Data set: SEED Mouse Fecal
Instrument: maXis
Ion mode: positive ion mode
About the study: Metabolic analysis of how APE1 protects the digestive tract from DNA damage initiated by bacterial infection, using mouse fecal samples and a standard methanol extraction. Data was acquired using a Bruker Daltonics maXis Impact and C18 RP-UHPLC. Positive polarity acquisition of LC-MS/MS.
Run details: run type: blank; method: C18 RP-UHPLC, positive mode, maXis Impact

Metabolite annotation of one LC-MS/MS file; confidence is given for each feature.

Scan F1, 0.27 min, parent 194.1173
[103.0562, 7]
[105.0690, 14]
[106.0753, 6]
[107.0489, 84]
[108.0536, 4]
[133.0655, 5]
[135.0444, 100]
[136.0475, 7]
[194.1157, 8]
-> Ion formula C11H16NO2+; adduct and structure open. Estimated probability 1.00.
Assigned peaks: 105.0690 C8H9+ loss of C3H7NO2 | 107.0489 C7H7O+ loss of C4H9NO | 133.0655 C9H9O+ loss of C2H7NO | 135.0444 C8H7O2+ loss of C3H9N | 194.1157 C11H16NO2+ precursor
Candidates, with the chance of each: (4-carboxyphenyl)methyl-trimethylazanium, C[N+](C)(C)Cc1ccc(C(=O)O)cc1 as [M]+: 0.14 | 2-phenyl-2-(trimethylazaniumyl)acetate, C[N+](C)(C)C(C(=O)[O-])c1ccccc1 as [M+H]+: 0.03 | C[N+](C)(C)CC(=O)c1ccc(O)cc1 as [M]+ (in silico): 0.03 | something else: 0.80

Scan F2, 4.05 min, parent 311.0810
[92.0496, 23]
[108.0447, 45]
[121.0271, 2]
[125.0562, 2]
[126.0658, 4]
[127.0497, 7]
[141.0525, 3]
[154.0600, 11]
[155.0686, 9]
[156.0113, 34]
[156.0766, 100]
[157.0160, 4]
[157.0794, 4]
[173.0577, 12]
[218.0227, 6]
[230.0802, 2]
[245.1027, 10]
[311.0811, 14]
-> C12H14N4O4S, seen as [M+H]+. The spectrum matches Sulfadimethoxine, COc1cc(NS(=O)(=O)c2ccc(N)cc2)nc(OC)n1 (MSI level 2). Alternative with the same formula: Sulfadoxine (COc1ncnc(NS(=O)(=O)c2ccc(N)cc2)c1OC). Class: Benzenoids / Benzene and substituted derivatives.
Assigned peaks: 92.0496 C6H6N+ | 108.0447 C6H6NO+ | 125.0562 C2H9N2O4+ loss of C10H6N2S | 126.0658 C5H8N3O+ loss of C7H7NO3S | 127.0497 C5H7N2O2+ loss of C7H8N2O2S | 154.0600 C6H8N3O2+ loss of C6H7NO2S | 156.0113 C6H6NO2S+ loss of C6H9N3O2 | 156.0766 C6H10N3O2+ loss of C6H5NO2S | 218.0227 C6H8N3O4S+ loss of C6H7N | 245.1027 C12H13N4O2+ loss of H2O2S | 311.0811 C12H15N4O4S+ precursor

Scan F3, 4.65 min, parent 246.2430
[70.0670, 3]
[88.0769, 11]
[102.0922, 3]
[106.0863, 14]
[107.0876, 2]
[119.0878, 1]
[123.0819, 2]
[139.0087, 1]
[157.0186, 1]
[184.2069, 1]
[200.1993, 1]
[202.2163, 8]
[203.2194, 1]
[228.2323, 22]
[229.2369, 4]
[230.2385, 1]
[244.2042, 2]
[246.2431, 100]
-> Ion formula C14H32NO2+; adduct and structure open. Estimated probability 1.00.
Assigned peaks: 184.2069 C12H26N+ loss of C2H6O2 | 200.1993 C12H26NO+ loss of C2H6O | 202.2163 C12H28NO+ loss of C2H4O | 228.2323 C14H30NO+ loss of H2O | 246.2431 C14H32NO2+ precursor

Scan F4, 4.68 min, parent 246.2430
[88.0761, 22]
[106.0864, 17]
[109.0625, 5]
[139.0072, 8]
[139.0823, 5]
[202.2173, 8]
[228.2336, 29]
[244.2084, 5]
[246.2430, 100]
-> Ion formula C14H32NO2+; adduct and structure open. Estimated probability 1.00.
Assigned peaks: 202.2173 C12H28NO+ loss of C2H4O | 228.2336 C14H30NO+ loss of H2O | 246.2430 C14H32NO2+ precursor

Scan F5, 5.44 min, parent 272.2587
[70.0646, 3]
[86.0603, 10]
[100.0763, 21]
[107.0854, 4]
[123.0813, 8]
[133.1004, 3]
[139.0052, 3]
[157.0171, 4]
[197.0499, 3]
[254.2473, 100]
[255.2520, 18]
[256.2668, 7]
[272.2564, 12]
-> C16H34NO2+; most likely C16H33NO2 as [M+H]+. No structure assigned. Estimated probability 0.80.
Assigned peaks: 86.0603 C4H8NO+ loss of C12H26O | 100.0763 C5H10NO+ loss of C11H24O | 107.0854 C8H11+ loss of C8H23NO2 | 254.2473 C16H32NO+ loss of H2O | 272.2564 C16H34NO2+ precursor
Candidates for C16H33NO2 [M+H]+, with the chance of each: CCCCCCCCCCCCN1CCOC(O)C1 (in silico): 0.11 | something else: 0.89

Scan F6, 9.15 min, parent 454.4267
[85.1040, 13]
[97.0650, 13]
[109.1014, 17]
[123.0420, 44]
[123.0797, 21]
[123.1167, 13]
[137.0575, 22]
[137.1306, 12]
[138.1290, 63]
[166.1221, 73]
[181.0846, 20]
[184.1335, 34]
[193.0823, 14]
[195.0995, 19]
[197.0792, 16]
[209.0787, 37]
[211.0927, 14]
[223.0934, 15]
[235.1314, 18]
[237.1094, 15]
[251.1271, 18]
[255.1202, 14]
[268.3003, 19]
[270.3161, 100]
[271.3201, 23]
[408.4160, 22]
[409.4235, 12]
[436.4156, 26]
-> Best ion formula, uncertain: C28H56NO3+. Estimated probability 0.58.
Assigned peaks: 97.0650 C6H9O+ | 109.1014 C8H13+ | 123.1167 C9H15+ | 137.1306 C10H17+ | 138.1290 C9H16N+ | 166.1221 C10H16NO+ | 184.1335 C10H18NO2+ | 268.3003 C18H38N+ loss of C10H18O3 | 270.3161 C18H40N+ loss of C10H16O3 | 408.4160 C27H54NO+ loss of CH2O2 | 436.4156 C28H54NO2+ loss of H2O
Candidates for C28H55NO3 [M+H]+, with the chance of each: 10-(octadecylamino)-10-oxodecanoic acid, CCCCCCCCCCCCCCCCCCNC(=O)CCCCCCCCC(=O)O: 0.21 | 4-(didodecylamino)-4-oxobutanoic acid, CCCCCCCCCCCCN(CCCCCCCCCCCC)C(=O)CCC(=O)O: 0.04 | something else: 0.75

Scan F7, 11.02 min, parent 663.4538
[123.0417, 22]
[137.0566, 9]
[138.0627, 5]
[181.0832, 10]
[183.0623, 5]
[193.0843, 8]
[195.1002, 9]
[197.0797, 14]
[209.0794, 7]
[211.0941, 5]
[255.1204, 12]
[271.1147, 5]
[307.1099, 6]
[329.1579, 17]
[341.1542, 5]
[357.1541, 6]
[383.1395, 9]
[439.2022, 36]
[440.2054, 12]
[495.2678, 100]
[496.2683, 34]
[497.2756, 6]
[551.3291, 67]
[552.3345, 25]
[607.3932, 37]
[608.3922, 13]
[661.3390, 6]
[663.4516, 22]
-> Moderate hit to Tris(2,4-di-tert-butylphenyl)phosphate, c1cc(C(C)(C)C)cc(C(C)(C)C)c1OP(=O)(Oc1ccc(C(C)(C)C)cc1C(C)(C)C)Oc1ccc(C(C)(C)C)cc1C(C)(C)C; C42H63O4P as [M+H]+. The formula is firmer than the structure. Class: Organic phosphoric acids and derivatives.
Assigned peaks: 383.1395 C22H24O4P+ | 439.2022 C26H32O4P+ | 495.2678 C30H40O4P+ loss of C12H24 | 551.3291 C34H48O4P+ loss of C8H16 | 607.3932 C38H56O4P+ loss of C4H8 | 663.4516 C42H64O4P+ precursor

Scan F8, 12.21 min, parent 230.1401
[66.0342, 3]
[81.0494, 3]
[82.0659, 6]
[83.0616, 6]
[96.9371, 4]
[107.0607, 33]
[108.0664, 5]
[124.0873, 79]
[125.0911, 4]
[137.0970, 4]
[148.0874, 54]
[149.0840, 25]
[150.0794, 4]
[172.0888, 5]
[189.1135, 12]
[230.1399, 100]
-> Ion formula C12H16N5+; adduct and structure open. Likely class: Diazines. Estimated probability 1.00.
Assigned peaks: 66.0342 C4H4N+ loss of C8H12N4 | 82.0659 C5H8N+ loss of C7H8N4 | 83.0616 C4H7N2+ loss of C8H9N3 | 107.0607 C6H7N2+ loss of C6H9N3 | 124.0873 C6H10N3+ loss of C6H6N2 | 148.0874 C8H10N3+ loss of C4H6N2 | 189.1135 C10H13N4+ loss of C2H3N | 230.1399 C12H16N5+ precursor

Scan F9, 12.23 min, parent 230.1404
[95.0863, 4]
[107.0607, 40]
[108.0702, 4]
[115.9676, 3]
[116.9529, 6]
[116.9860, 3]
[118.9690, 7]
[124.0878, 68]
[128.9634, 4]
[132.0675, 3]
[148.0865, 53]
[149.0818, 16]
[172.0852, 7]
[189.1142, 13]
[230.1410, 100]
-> Ion formula C12H16N5+; adduct and structure open. Likely class: Diazines. Estimated probability 1.00.
Assigned peaks: 95.0863 C7H11+ loss of C5H5N5 | 107.0607 C6H7N2+ loss of C6H9N3 | 124.0878 C6H10N3+ loss of C6H6N2 | 148.0865 C8H10N3+ loss of C4H6N2 | 149.0818 C7H9N4+ loss of C5H7N | 172.0852 C10H10N3+ loss of C2H6N2 | 189.1142 C10H13N4+ loss of C2H3N | 230.1410 C12H16N5+ precursor
